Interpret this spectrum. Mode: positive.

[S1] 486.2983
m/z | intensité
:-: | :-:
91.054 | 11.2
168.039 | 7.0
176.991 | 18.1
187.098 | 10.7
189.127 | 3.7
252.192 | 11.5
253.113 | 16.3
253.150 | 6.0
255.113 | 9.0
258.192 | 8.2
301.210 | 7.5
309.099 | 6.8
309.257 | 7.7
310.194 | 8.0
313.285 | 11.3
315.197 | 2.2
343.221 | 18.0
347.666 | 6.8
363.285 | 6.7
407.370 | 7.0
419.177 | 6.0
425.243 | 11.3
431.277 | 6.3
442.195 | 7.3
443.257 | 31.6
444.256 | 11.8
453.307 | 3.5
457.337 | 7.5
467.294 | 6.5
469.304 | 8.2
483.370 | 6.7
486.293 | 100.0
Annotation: Unassigned. It comes off at 369 s.

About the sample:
Organism or sample type: Homo sapiens
Instrument: maXis
Study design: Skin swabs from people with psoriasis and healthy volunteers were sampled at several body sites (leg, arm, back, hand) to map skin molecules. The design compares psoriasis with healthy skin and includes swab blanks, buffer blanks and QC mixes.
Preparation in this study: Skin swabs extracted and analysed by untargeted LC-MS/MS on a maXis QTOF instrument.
Clinical group: psoriasis
Material: skin swab
Study: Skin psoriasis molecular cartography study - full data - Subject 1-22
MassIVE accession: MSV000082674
